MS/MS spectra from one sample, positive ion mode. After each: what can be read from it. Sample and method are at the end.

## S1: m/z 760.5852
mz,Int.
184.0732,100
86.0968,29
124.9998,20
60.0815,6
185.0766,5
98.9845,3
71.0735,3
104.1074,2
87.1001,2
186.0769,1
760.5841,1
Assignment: Main product ions: 184.0732 C5H15NO4P+, 124.9998 C2H6O4P+, 86.0968 C5H12N+, 60.0815 C3H10N+. PC 34:1, C42H82NO8P, [M+H]+; phosphatidylcholine by its class-specific fragments. Only the total of carbons and double bonds is known. RT = 192 s

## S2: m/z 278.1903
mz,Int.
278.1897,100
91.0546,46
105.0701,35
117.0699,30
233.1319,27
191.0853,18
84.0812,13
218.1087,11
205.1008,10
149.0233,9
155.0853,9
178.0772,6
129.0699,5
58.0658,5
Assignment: The ion is C20H24N+. (p = 1.00). RT = 212 s

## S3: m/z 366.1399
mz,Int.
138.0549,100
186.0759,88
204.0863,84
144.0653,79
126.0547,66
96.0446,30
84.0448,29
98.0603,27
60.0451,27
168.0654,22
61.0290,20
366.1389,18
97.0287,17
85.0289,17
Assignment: The ion is C14H24NO10+. (p = 1.00). RT = 165 s

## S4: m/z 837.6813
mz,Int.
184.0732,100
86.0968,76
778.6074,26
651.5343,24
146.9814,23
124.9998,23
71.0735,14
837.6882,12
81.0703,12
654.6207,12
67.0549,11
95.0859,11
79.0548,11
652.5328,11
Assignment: The ion is C47H95N2NaO6P+. Another ion of the same compound would help confirm this. (p = 0.98). RT = 204 s

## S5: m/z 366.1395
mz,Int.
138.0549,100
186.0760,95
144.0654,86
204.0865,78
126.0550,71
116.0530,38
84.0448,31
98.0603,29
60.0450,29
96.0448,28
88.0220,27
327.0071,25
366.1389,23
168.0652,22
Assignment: The ion is C14H24NO10+. (p = 1.00). RT = 197 s

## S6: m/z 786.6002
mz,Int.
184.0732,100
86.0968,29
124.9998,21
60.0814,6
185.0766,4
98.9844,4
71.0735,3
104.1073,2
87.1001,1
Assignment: Fragments: 184.0732 C5H15NO4P+, 86.0968 C5H12N+. phosphatidylcholine; PC 36:2; C44H84NO8P; [M+H]+. Sum composition; the individual chains are not resolved. RT = 208 s

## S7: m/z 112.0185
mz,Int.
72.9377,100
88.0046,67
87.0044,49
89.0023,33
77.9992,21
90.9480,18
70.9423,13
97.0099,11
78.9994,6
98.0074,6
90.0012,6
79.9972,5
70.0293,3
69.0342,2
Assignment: No confident match or formula. RT = 124 s

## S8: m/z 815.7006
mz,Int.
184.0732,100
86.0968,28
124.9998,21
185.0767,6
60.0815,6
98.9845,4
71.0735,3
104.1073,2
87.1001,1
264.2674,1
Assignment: Fragments: 184.0732 C5H15NO4P+, 124.9998 C2H6O4P+, 86.0968 C5H12N+, 60.0815 C3H10N+. [M+H]+ of SM 42:1;O2, C47H95N2O6P (rule-based lipid annotation). Only the total of carbons and double bonds is known. RT = 195 s

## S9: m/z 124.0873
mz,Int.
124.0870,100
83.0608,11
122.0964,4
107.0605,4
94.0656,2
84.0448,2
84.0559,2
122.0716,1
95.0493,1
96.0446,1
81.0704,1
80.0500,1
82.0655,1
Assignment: The ion is C6H10N3+. (p = 1.00). RT = 210 s

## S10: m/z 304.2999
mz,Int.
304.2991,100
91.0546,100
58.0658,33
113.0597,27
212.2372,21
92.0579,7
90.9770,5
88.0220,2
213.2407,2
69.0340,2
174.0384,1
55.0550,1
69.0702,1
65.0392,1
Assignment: Benzododecinium, CCCCCCCCCCCC[N+](C)(C)Cc1ccccc1 or a close isomer (C21H38N, [M]+). Likely class: Benzene and substituted derivatives. (p = 0.97). RT = 209 s.
Possible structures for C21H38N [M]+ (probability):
Benzododecinium, CCCCCCCCCCCC[N+](C)(C)Cc1ccccc1 (0.97)
something else (0.03)

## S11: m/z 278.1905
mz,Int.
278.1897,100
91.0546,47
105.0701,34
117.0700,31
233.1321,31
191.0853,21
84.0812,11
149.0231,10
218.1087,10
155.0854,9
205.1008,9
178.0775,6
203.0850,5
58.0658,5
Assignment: Assigned ions: 117.0700 C9H9+, 105.0701 C8H9+, 91.0546 C7H7+. The ion is C20H24N+. (p = 1.00). RT = 180 s

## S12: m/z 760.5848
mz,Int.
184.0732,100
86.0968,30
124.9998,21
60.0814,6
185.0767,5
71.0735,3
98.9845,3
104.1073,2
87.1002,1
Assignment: phosphatidylcholine; PC 34:1; C42H82NO8P; [M+H]+. Sum composition; the individual chains are not resolved. RT = 203 s

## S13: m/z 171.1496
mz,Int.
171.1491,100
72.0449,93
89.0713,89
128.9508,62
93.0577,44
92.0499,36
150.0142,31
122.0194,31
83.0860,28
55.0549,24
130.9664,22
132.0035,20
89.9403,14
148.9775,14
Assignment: Main product ions: 89.0713 C3H9N2O+, 72.0449 C3H6NO+. Ion C9H19N2O+, likely [M+H]+ of C9H18N2O; structure open. (p = 0.91). RT = 174 s

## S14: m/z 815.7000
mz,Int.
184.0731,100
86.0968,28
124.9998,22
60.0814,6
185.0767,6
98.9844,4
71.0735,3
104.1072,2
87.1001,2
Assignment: sphingomyelin; SM 42:1;O2; C47H95N2O6P; [M+H]+. Only the total of carbons and double bonds is known. RT = 205 s

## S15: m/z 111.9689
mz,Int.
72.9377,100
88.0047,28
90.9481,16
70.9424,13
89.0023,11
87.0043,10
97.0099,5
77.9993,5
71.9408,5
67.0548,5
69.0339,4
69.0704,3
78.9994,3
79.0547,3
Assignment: No annotation. RT = 26 s

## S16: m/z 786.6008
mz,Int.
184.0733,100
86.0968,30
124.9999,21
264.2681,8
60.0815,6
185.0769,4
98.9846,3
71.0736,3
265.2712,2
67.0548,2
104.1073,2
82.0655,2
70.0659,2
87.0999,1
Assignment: Main product ions: 264.2681 C18H34N+, 184.0733 C5H15NO4P+, 124.9999 C2H6O4P+, 86.0968 C5H12N+, 60.0815 C3H10N+. phosphatidylcholine; PC 36:2; C44H84NO8P; [M+H]+. Only the total of carbons and double bonds is known. RT = 175 s

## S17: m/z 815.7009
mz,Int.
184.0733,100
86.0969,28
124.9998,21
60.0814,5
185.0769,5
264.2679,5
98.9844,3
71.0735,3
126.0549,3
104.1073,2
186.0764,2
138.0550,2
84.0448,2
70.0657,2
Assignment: SM 42:1;O2, C47H95N2O6P, [M+H]+; sphingomyelin by its class-specific fragments. RT = 174 s

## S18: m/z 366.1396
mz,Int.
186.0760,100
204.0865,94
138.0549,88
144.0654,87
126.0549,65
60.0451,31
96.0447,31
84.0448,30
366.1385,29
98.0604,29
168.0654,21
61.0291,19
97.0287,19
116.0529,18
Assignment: Main product ions: 204.0865 C8H14NO5+, 186.0760 C8H12NO4+. The ion is C14H24NO10+. (p = 1.00). RT = 186 s

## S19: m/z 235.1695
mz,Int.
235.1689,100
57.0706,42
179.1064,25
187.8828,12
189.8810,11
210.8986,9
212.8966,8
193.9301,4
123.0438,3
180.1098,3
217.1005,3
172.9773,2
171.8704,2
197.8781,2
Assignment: Fragments: 179.1064 C11H15O2+, 57.0706 C4H9+. Ion C15H23O2+, likely [M+H]+ of C15H22O2; structure open. (p = 0.95). RT = 179 s.
Possible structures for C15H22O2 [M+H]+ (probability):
3,5-Ditert-butyl-4-hydroxybenzaldehyde, CC(C)(C)c1cc(C=O)cc(C(C)(C)C)c1O (0.09)
3,5-Di-tert-butylsalicylaldehyde, CC(C)(C)c1cc(C=O)c(O)c(C(C)(C)C)c1 (0.09)
3,5-Di-tert-butylbenzoic acid, CC(C)(C)c1cc(C(=O)O)cc(C(C)(C)C)c1 (0.04)
something else (0.78)

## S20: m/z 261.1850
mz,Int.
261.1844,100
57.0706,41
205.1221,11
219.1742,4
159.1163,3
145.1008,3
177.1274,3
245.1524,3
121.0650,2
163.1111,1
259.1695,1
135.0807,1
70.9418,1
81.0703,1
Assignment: Ion C17H25O2+, likely [M+H]+ of C17H24O2; structure open. (p = 0.94). RT = 12 s

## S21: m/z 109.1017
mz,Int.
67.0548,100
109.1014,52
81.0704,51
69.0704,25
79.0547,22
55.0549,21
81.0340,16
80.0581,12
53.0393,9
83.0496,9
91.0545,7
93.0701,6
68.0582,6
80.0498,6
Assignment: The ion is C8H13+. (p = 0.93). RT = 2 s

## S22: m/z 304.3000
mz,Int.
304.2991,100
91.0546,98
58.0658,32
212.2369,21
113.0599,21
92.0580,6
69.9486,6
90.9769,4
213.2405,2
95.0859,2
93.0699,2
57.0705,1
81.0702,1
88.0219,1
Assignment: Main product ions: 212.2369 C14H30N+, 91.0546 C7H7+, 58.0658 C3H8N+. Benzododecinium, CCCCCCCCCCCC[N+](C)(C)Cc1ccccc1 or a close isomer (C21H38N, [M]+). (p = 0.96). RT = 198 s.
Possible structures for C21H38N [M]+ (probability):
Benzododecinium, CCCCCCCCCCCC[N+](C)(C)Cc1ccccc1 (0.96)
something else (0.04)

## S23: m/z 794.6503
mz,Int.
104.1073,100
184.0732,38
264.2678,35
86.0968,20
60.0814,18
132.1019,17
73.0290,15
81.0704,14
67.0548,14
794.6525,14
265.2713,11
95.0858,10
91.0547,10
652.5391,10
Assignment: Head-group and chain ions give hexosylceramide: HexCer 18:1;O2/23:2, C47H87NO8, [M+H]+. Double-bond positions are not determined. RT = 195 s

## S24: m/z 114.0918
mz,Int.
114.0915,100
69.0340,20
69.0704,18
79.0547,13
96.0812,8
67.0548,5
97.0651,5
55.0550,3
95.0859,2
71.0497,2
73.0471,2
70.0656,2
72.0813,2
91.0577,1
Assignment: The ion is C6H12NO+. (p = 1.00). RT = 1 s

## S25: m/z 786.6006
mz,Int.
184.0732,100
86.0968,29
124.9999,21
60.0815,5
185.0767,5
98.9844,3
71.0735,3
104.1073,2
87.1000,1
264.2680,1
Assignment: Peaks explained: 184.0732 C5H15NO4P+, 124.9999 C2H6O4P+, 86.0968 C5H12N+, 60.0815 C3H10N+. PC 36:2, C44H84NO8P, [M+H]+; phosphatidylcholine by its class-specific fragments. RT = 198 s

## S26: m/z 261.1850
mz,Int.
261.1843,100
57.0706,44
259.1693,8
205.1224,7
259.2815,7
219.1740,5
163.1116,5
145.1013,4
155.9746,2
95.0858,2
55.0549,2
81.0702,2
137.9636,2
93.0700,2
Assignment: Ion C17H25O2+, likely [M+H]+ of C17H24O2; structure open. (p = 0.91). RT = 170 s

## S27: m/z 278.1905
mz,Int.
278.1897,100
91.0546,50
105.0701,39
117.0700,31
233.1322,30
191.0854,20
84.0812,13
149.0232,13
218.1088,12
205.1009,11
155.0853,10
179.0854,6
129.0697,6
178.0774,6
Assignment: The ion is C20H24N+. (p = 1.00). RT = 170 s

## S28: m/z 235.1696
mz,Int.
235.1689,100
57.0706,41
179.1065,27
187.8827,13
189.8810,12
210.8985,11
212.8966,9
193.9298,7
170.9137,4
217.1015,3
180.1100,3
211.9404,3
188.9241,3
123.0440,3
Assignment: Ion C15H23O2+, likely [M+H]+ of C15H22O2; structure open. (p = 0.96). RT = 168 s.
Possible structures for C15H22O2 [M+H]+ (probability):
3,5-Ditert-butyl-4-hydroxybenzaldehyde, CC(C)(C)c1cc(C=O)cc(C(C)(C)C)c1O (0.09)
3,5-Di-tert-butylsalicylaldehyde, CC(C)(C)c1cc(C=O)c(O)c(C(C)(C)C)c1 (0.09)
3,5-Di-tert-butylbenzoic acid, CC(C)(C)c1cc(C(=O)O)cc(C(C)(C)C)c1 (0.04)
something else (0.78)

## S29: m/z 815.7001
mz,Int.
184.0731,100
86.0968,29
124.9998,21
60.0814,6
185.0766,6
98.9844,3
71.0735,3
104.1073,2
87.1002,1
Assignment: Fragments are those of a sphingomyelin. Mass fits SM 42:1;O2, C47H95N2O6P, as [M+H]+. Sum composition; the individual chains are not resolved. RT = 216 s

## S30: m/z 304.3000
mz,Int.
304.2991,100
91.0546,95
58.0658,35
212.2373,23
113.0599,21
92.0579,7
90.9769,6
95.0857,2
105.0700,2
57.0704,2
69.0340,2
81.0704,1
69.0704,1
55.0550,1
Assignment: Benzododecinium, CCCCCCCCCCCC[N+](C)(C)Cc1ccccc1 or a close isomer (C21H38N, [M]+). Likely class: Benzene and substituted derivatives. (p = 0.97). RT = 187 s.
Possible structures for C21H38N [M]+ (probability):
Benzododecinium, CCCCCCCCCCCC[N+](C)(C)Cc1ccccc1 (0.97)
something else (0.03)

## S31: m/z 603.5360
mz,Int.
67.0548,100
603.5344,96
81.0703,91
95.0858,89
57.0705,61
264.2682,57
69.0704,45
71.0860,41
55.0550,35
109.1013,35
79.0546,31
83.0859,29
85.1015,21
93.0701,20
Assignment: Ion C39H71O4+, likely [M+H-H2O]+ of C39H72O5; structure open. (p = 0.91). RT = 205 s

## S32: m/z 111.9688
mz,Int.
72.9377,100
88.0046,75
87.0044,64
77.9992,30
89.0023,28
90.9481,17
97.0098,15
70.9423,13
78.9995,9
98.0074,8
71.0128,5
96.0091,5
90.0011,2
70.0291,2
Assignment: Unassigned. RT = 127 s

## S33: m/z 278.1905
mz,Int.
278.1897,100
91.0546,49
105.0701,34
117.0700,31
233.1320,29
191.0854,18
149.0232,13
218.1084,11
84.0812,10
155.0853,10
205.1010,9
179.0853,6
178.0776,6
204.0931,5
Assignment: The ion is C20H24N+. (p = 1.00). RT = 201 s

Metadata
Acquired on: Q Exactive Plus
Sample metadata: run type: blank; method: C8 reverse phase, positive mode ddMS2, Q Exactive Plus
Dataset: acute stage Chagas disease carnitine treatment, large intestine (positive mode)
